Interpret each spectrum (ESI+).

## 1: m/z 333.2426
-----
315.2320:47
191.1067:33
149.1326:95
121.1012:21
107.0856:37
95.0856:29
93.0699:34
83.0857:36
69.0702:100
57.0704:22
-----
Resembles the [M+H]+ spectrum of FA 18:4 (m/z 277.2162); the precursor differs by +C3H4O. That gives C21H32O3 ([M+H]+). The formula is firmer than the structure. It comes off at 448 s.
Peak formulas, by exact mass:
- 315.2320 C21H31O2+
- 191.1067 C12H15O2+
- 149.1326 C11H17+
- 107.0856 C8H11+
- 95.0856 C7H11+
- 93.0699 C7H9+
- 83.0857 C6H11+
- 69.0702 C5H9+
- 57.0704 C4H9+

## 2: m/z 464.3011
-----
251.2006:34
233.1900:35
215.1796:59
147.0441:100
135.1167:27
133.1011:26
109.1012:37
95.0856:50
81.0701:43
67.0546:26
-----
Composition C26H42NO6+; not identified further. It comes off at 419 s.
Peak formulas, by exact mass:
- 251.2006 C16H27O2+
- 233.1900 C16H25O+
- 215.1796 C16H23+
- 147.0441 C9H7O2+
- 109.1012 C8H13+
- 95.0856 C7H11+
- 81.0701 C6H9+
- 67.0546 C5H7+

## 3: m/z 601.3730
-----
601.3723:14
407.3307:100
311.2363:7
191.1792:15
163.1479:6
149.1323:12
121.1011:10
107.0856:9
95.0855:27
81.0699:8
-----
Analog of Monoglucuronylglycyrrhetinic acid (CC1(C(=O)O)CCC2(C)CCC3(C)C(=CC(=O)C4C5(C)CCC(OC6OC(C(=O)O)C(O)C(O)C6O)C(C)(C)C5CCC43C)C2C1); mass difference -46.0055, -CH2O2. Formula C35H52O8, [M+H]+. The link is tentative. It comes off at 406 s.
Peak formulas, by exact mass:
- 601.3723 C35H53O8+ precursor
- 407.3307 C29H43O+
- 311.2363 C22H31O+
- 163.1479 C12H19+
- 149.1323 C11H17+
- 107.0856 C8H11+
- 95.0855 C7H11+
- 81.0699 C6H9+

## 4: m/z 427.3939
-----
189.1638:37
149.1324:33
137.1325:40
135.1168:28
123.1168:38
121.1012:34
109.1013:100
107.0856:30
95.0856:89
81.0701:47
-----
Ion C30H51O+, likely [M+H]+ of C30H50O; structure open. Class: Prenol lipids. It comes off at 524 s.
Candidates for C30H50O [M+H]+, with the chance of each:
- Friedelin, CC1C(=O)CCC2C1(C)CCC1C2(C)CCC2(C)C3CC(C)(C)CCC3(C)CCC12C: 0.48
- Germanicol, CC1(C)C=C2C3CCC4C5(C)CCC(O)C(C)(C)C5CCC4(C)C3(C)CCC2(C)CC1: 0.08
- CC1C(=O)CCC2C1(C)CCC1(C)C3(C)CCC4(C)CCC(C)(C)CC4C3CCC21C: 0.05
- CC1CC(C)(C)CC2C1CCC1(C)C3CCC4(C)C(C)C(=O)CCC4C3(C)CCC21C: 0.03
- other: 0.36
Peak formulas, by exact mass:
- 189.1638 C14H21+
- 149.1324 C11H17+
- 137.1325 C10H17+
- 123.1168 C9H15+
- 109.1013 C8H13+
- 107.0856 C8H11+
- 95.0856 C7H11+
- 81.0701 C6H9+

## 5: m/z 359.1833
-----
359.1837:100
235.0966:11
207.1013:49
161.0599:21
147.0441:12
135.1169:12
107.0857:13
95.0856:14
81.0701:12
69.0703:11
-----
Composition C19H28NaO5+; not identified further. Another ion of the same compound would help confirm this. It comes off at 428 s.
Peak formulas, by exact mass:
- 359.1837 C19H28NaO5+ precursor
- 235.0966 C13H15O4+
- 207.1013 C12H15O3+
- 161.0599 C10H9O2+
- 147.0441 C9H7O2+
- 107.0857 C8H11+
- 95.0856 C7H11+
- 81.0701 C6H9+
- 69.0703 C5H9+

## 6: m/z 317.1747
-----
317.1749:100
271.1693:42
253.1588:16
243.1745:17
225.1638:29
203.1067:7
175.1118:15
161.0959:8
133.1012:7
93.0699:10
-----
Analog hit: Gibberellin A12 | C=C1CC23CC1CCC2C1(C)CCCC(C)(C(=O)O)C1C3C(=O)O | [M+H]+ | delta -16.0313 | -CH4. Formula C19H24O4, [M+H]+. The formula is firmer than the structure. It comes off at 420 s.
Peak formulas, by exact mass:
- 317.1749 C19H25O4+ precursor
- 271.1693 C18H23O2+
- 253.1588 C18H21O+
- 243.1745 C17H23O+
- 225.1638 C17H21+
- 203.1067 C13H15O2+
- 93.0699 C7H9+

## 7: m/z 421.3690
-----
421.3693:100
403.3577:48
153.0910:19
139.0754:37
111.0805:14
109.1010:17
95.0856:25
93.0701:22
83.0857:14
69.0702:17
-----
Composition C27H49O3+; not identified further. It comes off at 502 s.
Peak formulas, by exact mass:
- 421.3693 C27H49O3+ precursor
- 403.3577 C27H47O2+
- 153.0910 C9H13O2+
- 139.0754 C8H11O2+
- 111.0805 C7H11O+
- 109.1010 C8H13+
- 95.0856 C7H11+
- 93.0701 C7H9+
- 83.0857 C6H11+
- 69.0702 C5H9+

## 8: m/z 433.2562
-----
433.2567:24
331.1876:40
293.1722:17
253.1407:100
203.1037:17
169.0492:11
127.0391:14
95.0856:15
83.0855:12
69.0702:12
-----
Ion C23H38NaO6+, likely [M+Na]+ of C23H38O6; structure open. It comes off at 466 s.
Candidates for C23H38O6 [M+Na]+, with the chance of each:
- CCC(C)C(=O)OC1CCCC2C=CC(C)C(CCC(O)CC(O)CC(=O)O)C21: 0.13
- CC(C)(C)C(=O)OCC1(CO)CC(=CCCCCCCCCCCC=O)C(=O)O1: 0.07
- other: 0.80
Peak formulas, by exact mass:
- 433.2567 C23H38NaO6+ precursor
- 331.1876 C18H28NaO4+
- 293.1722 C15H26NaO4+
- 253.1407 C12H22NaO4+
- 203.1037 C11H16NaO2+
- 169.0492 C8H9O4+
- 127.0391 C6H7O3+
- 95.0856 C7H11+
- 83.0855 C6H11+
- 69.0702 C5H9+

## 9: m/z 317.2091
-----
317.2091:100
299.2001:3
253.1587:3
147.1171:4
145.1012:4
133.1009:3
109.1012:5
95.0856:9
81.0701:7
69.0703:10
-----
Composition C18H30NaO3+; not identified further. Another ion of the same compound would help confirm this. It comes off at 456 s.
Peak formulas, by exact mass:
- 317.2091 C18H30NaO3+ precursor
- 109.1012 C8H13+
- 95.0856 C7H11+
- 81.0701 C6H9+
- 69.0703 C5H9+

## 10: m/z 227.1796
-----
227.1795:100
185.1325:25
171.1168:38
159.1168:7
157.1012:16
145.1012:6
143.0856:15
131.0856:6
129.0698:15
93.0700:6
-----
Composition C17H23+; not identified further. It comes off at 393 s.
Peak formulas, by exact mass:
- 227.1795 C17H23+ precursor
- 185.1325 C14H17+
- 171.1168 C13H15+
- 157.1012 C12H13+
- 143.0856 C11H11+
- 129.0698 C10H9+
- 93.0700 C7H9+

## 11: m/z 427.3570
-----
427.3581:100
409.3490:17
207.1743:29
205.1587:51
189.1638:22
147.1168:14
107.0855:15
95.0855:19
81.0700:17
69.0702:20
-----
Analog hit: Protopanaxadiol | CC(C)=CCCC(C)(O)C1CCC2(C)C1C(O)CC1C3(C)CCC(O)C(C)(C)C3CCC12C | [M+H-H2O]+ | delta -16.0313 | -CH4. Ion formula C29H47O2+. The formula is firmer than the structure. It comes off at 433 s.
Peak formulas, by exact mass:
- 427.3581 C29H47O2+ precursor
- 207.1743 C14H23O+
- 205.1587 C14H21O+
- 189.1638 C14H21+
- 107.0855 C8H11+
- 95.0855 C7H11+
- 81.0700 C6H9+
- 69.0702 C5H9+

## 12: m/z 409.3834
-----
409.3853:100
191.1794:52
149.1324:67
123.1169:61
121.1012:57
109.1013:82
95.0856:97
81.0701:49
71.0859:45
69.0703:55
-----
Composition C30H49+; not identified further. It comes off at 512 s.
Peak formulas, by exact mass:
- 409.3853 C30H49+ precursor
- 191.1794 C14H23+
- 149.1324 C11H17+
- 123.1169 C9H15+
- 109.1013 C8H13+
- 95.0856 C7H11+
- 81.0701 C6H9+
- 71.0859 C5H11+
- 69.0703 C5H9+

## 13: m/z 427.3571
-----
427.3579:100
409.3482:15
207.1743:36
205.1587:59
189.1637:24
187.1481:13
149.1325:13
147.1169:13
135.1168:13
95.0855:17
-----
Level 3: related to the [M+H-H2O]+ ion of Protopanaxadiol, CC(C)=CCCC(C)(O)C1CCC2(C)C1C(O)CC1C3(C)CCC(O)C(C)(C)C3CCC12C, with -CH4 (-16.0313 Da). That gives C29H47O2+. The formula is firmer than the structure. It comes off at 459 s.
Peak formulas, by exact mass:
- 427.3579 C29H47O2+ precursor
- 207.1743 C14H23O+
- 205.1587 C14H21O+
- 189.1637 C14H21+
- 187.1481 C14H19+
- 149.1325 C11H17+
- 95.0855 C7H11+

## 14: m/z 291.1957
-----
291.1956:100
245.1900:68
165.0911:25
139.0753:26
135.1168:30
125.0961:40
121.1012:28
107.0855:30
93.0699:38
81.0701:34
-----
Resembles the [M+H-H2O]+ spectrum of FA 18:3;O (m/z 277.2162); the precursor differs by +O -H2. Ion formula C18H27O3+. The formula is firmer than the structure. It comes off at 413 s.
Peak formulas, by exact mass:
- 291.1956 C18H27O3+ precursor
- 245.1900 C17H25O+
- 165.0911 C10H13O2+
- 139.0753 C8H11O2+
- 125.0961 C8H13O+
- 107.0855 C8H11+
- 93.0699 C7H9+
- 81.0701 C6H9+

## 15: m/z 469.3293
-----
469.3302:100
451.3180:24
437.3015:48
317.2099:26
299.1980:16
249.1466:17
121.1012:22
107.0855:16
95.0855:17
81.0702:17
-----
Composition C28H46NaO4+; not identified further. Another ion of the same compound would help confirm this. It comes off at 465 s.
Peak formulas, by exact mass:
- 469.3302 C28H46NaO4+ precursor
- 451.3180 C28H44NaO3+
- 437.3015 C27H42NaO3+
- 299.1980 C18H28NaO2+
- 249.1466 C13H22NaO3+
- 107.0855 C8H11+
- 95.0855 C7H11+
- 81.0702 C6H9+

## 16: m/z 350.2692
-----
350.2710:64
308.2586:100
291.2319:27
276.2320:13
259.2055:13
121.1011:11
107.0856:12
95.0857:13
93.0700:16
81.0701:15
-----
Composition C21H36NO3+; not identified further. It comes off at 445 s.
Peak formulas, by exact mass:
- 350.2710 C21H36NO3+ precursor
- 308.2586 C19H34NO2+
- 291.2319 C19H31O2+
- 276.2320 C18H30NO+
- 259.2055 C18H27O+
- 107.0856 C8H11+
- 95.0857 C7H11+
- 93.0700 C7H9+
- 81.0701 C6H9+

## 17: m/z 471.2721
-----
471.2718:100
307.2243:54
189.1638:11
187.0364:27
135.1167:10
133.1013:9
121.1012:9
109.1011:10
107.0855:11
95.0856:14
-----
Ion C26H40NaO6+, likely [M+Na]+ of C26H40O6; structure open. It comes off at 398 s.
Peak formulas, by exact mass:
- 471.2718 C26H40NaO6+ precursor
- 307.2243 C17H32NaO3+
- 189.1638 C14H21+
- 187.0364 C9H8NaO3+
- 109.1011 C8H13+
- 107.0855 C8H11+
- 95.0856 C7H11+

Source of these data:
Source given for the study: environmental samples
Acquired on: Q Exactive
Method: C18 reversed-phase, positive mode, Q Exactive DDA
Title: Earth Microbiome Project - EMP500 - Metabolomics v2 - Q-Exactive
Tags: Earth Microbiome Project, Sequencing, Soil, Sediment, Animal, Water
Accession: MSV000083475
